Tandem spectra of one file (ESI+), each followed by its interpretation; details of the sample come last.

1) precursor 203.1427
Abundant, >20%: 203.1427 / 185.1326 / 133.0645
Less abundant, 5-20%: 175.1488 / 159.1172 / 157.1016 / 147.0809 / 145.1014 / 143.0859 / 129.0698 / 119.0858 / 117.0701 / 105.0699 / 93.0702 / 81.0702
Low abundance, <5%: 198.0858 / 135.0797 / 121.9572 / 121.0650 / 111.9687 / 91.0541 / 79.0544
The ion is C14H19O+. Confidence 1.00. Elutes at 297 s.
Fragment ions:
- 203.1427 = precursor
- 185.1326 = C14H17+ loss of H2O
- 175.1488 = C13H19+ loss of CO
- 159.1172 = C12H15+ loss of C2H4O
- 157.1016 = C12H13+ loss of C2H6O
- 147.0809 = C10H11O+ loss of C4H8
- 145.1014 = C11H13+ loss of C3H6O
- 143.0859 = C11H11+ loss of C3H8O
- 135.0797 = C9H11O+ loss of C5H8
- 133.0645 = C9H9O+ loss of C5H10
- 129.0698 = C10H9+ loss of C4H10O
- 121.0650 = C8H9O+ loss of C6H10
- 119.0858 = C9H11+ loss of C5H8O
- 117.0701 = C9H9+ loss of C5H10O
- 105.0699 = C8H9+ loss of C6H10O
- 93.0702 = C7H9+ loss of C7H10O
- 91.0541 = C7H7+ loss of C7H12O
- 81.0702 = C6H9+ loss of C8H10O
- 79.0544 = C6H7+ loss of C8H12O

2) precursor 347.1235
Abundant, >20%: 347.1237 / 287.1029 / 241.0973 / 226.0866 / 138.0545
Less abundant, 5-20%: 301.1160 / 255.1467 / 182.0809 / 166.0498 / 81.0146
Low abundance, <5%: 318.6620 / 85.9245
Ion C17H19N2O6+, likely [M+H]+ of C17H18N2O6; structure open. Confidence 0.74. Elutes at 159 s.
Fragment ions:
- 347.1237 = precursor
- 287.1029 = C15H15N2O4+ loss of C2H4O2
- 241.0973 = C14H13N2O2+ loss of C3H6O4
- 226.0866 = C14H12NO2+ loss of C3H7NO4
- 182.0809 = C9H12NO3+ loss of C8H7NO3
- 166.0498 = C8H8NO3+ loss of C9H11NO3
- 138.0545 = C7H8NO2+

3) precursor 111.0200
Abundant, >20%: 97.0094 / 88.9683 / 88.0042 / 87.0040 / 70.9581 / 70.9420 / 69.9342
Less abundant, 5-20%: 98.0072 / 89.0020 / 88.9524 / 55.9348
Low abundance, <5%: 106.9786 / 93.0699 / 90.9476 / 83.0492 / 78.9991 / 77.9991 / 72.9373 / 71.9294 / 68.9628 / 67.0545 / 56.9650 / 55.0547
Not annotated. Elutes at 223 s.

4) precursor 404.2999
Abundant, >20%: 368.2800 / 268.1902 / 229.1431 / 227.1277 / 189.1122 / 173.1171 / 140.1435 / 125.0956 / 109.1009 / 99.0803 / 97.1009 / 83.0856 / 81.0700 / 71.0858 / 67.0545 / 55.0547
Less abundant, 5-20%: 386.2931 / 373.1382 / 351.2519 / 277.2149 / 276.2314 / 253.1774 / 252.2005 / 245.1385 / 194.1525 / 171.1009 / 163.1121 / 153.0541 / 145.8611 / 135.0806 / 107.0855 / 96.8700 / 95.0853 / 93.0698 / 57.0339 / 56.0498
Tentative composition C21H42NO6+. Confidence 0.75. Elutes at 307 s.
Fragment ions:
- 368.2800 = C21H38NO4+ loss of 2 H2O
- 351.2519 = C21H35O4+ loss of 2 H2O + NH3
- 277.2149 = C18H29O2+ loss of C3H13NO4
- 276.2314 = C18H30NO+ loss of C3H12O5
- 245.1385 = C12H21O5+ loss of C9H21NO
- 229.1431 = C12H21O4+ loss of C9H21NO2
- 189.1122 = C9H17O4+
- 173.1171 = C9H17O3+
- 171.1009 = C9H15O3+
- 163.1121 = C11H15O+
- 153.0541 = C8H9O3+
- 140.1435 = C9H18N+
- 135.0806 = C9H11O+
- 125.0956 = C8H13O+
- 109.1009 = C8H13+
- 107.0855 = C8H11+
- 99.0803 = C6H11O+
- 97.1009 = C7H13+
- 95.0853 = C7H11+
- 93.0698 = C7H9+
- 83.0856 = C6H11+
- 81.0700 = C6H9+
- 71.0858 = C5H11+
- 67.0545 = C5H7+
- 57.0339 = C3H5O+
- 56.0498 = C3H6N+
- 55.0547 = C4H7+

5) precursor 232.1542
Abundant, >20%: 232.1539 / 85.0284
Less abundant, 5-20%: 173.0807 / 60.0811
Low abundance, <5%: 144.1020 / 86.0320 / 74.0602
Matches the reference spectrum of CAR 4:0: C11H21NO4, ion [M+H]+. The spectrum gives chain length, not branching or attachment site. Belongs to acylcarnitine. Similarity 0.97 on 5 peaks. Elutes at 33 s.
Fragment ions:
- 232.1539 = precursor
- 173.0807 = C8H13O4+ loss of C3H9N
- 144.1020 = C7H14NO2+ loss of C4H8O2
- 85.0284 = C4H5O2+ loss of C7H17NO2
- 60.0811 = C3H10N+ loss of C8H12O4

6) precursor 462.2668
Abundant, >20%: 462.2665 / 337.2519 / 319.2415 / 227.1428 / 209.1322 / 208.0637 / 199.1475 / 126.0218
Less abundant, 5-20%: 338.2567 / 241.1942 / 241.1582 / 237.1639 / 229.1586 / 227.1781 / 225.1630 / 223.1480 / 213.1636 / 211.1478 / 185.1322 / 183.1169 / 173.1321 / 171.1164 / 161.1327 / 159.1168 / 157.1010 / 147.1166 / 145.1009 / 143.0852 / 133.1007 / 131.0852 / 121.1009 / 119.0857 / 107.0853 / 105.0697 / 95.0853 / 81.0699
Tentative composition C26H40NO4S+. Confidence 0.64. Elutes at 257 s.
Fragment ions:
- 462.2665 = precursor
- 337.2519 = C24H33O+ loss of C2H7NO3S
- 319.2415 = C24H31+ loss of C2H9NO4S
- 241.1942 = C18H25+
- 241.1582 = C17H21O+
- 237.1639 = C18H21+
- 229.1586 = C16H21O+
- 227.1428 = C16H19O+
- 225.1630 = C17H21+
- 223.1480 = C17H19+
- 213.1636 = C16H21+
- 211.1478 = C16H19+
- 209.1322 = C16H17+
- 208.0637 = C7H14NO4S+
- 199.1475 = C15H19+
- 185.1322 = C14H17+
- 183.1169 = C14H15+
- 173.1321 = C13H17+
- 171.1164 = C13H15+
- 161.1327 = C12H17+
- 159.1168 = C12H15+
- 157.1010 = C12H13+
- 147.1166 = C11H15+
- 145.1009 = C11H13+
- 143.0852 = C11H11+
- 133.1007 = C10H13+
- 131.0852 = C10H11+
- 126.0218 = C2H8NO3S+
- 121.1009 = C9H13+
- 119.0857 = C9H11+
- 107.0853 = C8H11+
- 105.0697 = C8H9+
- 95.0853 = C7H11+
- 81.0699 = C6H9+

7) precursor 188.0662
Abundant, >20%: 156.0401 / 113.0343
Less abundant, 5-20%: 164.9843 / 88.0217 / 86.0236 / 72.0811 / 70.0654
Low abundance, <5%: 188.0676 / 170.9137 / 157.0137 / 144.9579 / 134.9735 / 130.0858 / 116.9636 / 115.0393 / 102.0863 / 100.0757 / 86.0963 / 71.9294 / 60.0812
Ion C6H10N3O4+, likely [M+H]+ of C6H9N3O4; structure open. Confidence 0.90. Elutes at 22 s.
Candidates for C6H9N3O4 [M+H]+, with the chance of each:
- COCCn1c(=O)[nH]c(=O)[nH]c1=O (in silico) 17%
- not listed 83%
Fragment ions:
- 188.0676 = precursor
- 156.0401 = C5H6N3O3+ loss of CH4O
- 113.0343 = C4H5N2O2+ loss of C2H5NO2
- 86.0236 = C3H4NO2+ loss of C3H6N2O2
- 72.0811 = C4H10N+ loss of C2N2O4
- 70.0654 = C4H8N+ loss of C2H2N2O4

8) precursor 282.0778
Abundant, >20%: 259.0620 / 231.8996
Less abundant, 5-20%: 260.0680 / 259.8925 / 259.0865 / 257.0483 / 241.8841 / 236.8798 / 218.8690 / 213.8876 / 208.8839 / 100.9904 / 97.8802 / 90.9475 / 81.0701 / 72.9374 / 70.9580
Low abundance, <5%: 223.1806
No annotation. Elutes at 308 s.

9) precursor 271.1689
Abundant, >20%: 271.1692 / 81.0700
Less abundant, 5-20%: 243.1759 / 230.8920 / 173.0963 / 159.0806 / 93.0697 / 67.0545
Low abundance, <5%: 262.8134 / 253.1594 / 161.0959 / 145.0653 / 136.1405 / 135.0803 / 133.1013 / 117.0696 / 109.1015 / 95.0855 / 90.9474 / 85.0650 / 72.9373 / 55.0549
The ion is C18H23O2+. Confidence 0.99. Elutes at 262 s.
Fragment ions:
- 271.1692 = precursor
- 253.1594 = C18H21O+ loss of H2O
- 173.0963 = C12H13O+ loss of C6H10O
- 161.0959 = C11H13O+ loss of C7H10O
- 159.0806 = C11H11O+ loss of C7H12O
- 145.0653 = C10H9O+ loss of C8H14O
- 135.0803 = C9H11O+ loss of C9H12O
- 133.1013 = C10H13+ loss of C8H10O2
- 117.0696 = C9H9+ loss of C9H14O2
- 109.1015 = C8H13+ loss of C10H10O2
- 95.0855 = C7H11+ loss of C11H12O2
- 93.0697 = C7H9+ loss of C11H14O2
- 85.0650 = C5H9O+ loss of C13H14O
- 81.0700 = C6H9+ loss of C12H14O2
- 67.0545 = C5H7+
- 55.0549 = C4H7+

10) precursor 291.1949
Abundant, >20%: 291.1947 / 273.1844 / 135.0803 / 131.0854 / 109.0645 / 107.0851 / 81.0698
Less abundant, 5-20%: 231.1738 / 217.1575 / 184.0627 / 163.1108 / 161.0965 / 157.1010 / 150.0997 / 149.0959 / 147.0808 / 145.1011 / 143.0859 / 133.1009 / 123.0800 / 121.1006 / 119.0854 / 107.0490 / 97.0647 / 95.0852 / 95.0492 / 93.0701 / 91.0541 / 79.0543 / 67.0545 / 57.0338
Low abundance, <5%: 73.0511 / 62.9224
The ion is C18H27O3+. Confidence 1.00. Elutes at 271 s.
Fragment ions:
- 291.1947 = precursor
- 273.1844 = C18H25O2+ loss of H2O
- 231.1738 = C16H23O+ loss of C2H4O2
- 217.1575 = C15H21O+ loss of C3H6O2
- 163.1108 = C11H15O+ loss of C7H12O2
- 161.0965 = C11H13O+ loss of C7H14O2
- 157.1010 = C12H13+ loss of C6H14O3
- 149.0959 = C10H13O+ loss of C8H14O2
- 147.0808 = C10H11O+ loss of C8H16O2
- 145.1011 = C11H13+ loss of C7H14O3
- 143.0859 = C11H11+ loss of C7H16O3
- 135.0803 = C9H11O+ loss of C9H16O2
- 133.1009 = C10H13+ loss of C8H14O3
- 131.0854 = C10H11+ loss of C8H16O3
- 123.0800 = C8H11O+ loss of C10H16O2
- 121.1006 = C9H13+ loss of C9H14O3
- 119.0854 = C9H11+ loss of C9H16O3
- 109.0645 = C7H9O+ loss of C11H18O2
- 107.0851 = C8H11+ loss of C10H16O3
- 107.0490 = C7H7O+ loss of C11H20O2
- 97.0647 = C6H9O+ loss of C12H18O2
- 95.0852 = C7H11+ loss of C11H16O3
- 95.0492 = C6H7O+ loss of C12H20O2
- 93.0701 = C7H9+ loss of C11H18O3
- 91.0541 = C7H7+
- 81.0698 = C6H9+
- 79.0543 = C6H7+
- 67.0545 = C5H7+
- 57.0338 = C3H5O+

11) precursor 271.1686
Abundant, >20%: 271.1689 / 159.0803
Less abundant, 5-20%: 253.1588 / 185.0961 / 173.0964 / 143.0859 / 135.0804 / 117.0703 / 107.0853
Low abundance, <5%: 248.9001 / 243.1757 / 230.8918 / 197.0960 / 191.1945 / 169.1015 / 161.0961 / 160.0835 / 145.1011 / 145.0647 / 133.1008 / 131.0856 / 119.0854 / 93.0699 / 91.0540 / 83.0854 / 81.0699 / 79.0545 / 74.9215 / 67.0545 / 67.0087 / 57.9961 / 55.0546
The ion is C18H23O2+. Confidence 0.99. Elutes at 292 s.
Fragment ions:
- 271.1689 = precursor
- 253.1588 = C18H21O+ loss of H2O
- 185.0961 = C13H13O+ loss of C5H10O
- 173.0964 = C12H13O+ loss of C6H10O
- 159.0803 = C11H11O+ loss of C7H12O
- 145.1011 = C11H13+ loss of C7H10O2
- 145.0647 = C10H9O+ loss of C8H14O
- 143.0859 = C11H11+ loss of C7H12O2
- 135.0804 = C9H11O+ loss of C9H12O
- 117.0703 = C9H9+ loss of C9H14O2
- 107.0853 = C8H11+ loss of C10H12O2
- 93.0699 = C7H9+ loss of C11H14O2
- 91.0540 = C7H7+ loss of C11H16O2
- 81.0699 = C6H9+ loss of C12H14O2
- 79.0545 = C6H7+ loss of C12H16O2
- 67.0545 = C5H7+

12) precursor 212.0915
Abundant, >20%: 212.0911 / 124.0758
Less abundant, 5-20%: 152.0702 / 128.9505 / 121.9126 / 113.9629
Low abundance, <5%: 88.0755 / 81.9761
The ion is C10H14NO4+. Confidence 1.00. Elutes at 163 s.
Fragment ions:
- 212.0911 = precursor
- 152.0702 = C8H10NO2+ loss of C2H4O2
- 124.0758 = C7H10NO+ loss of C3H4O3
- 88.0755 = C4H10NO+ loss of C6H4O3

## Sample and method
Sample origin: Mus musculus
Instrument: Q Exactive
Run details: sex: female; material: ovary; method: C18 reverse phase, positive ESI, Q Exactive; extract: methanol-water (1:1)
Data set: ABX 3D Mouse Plates 17-21
Accession: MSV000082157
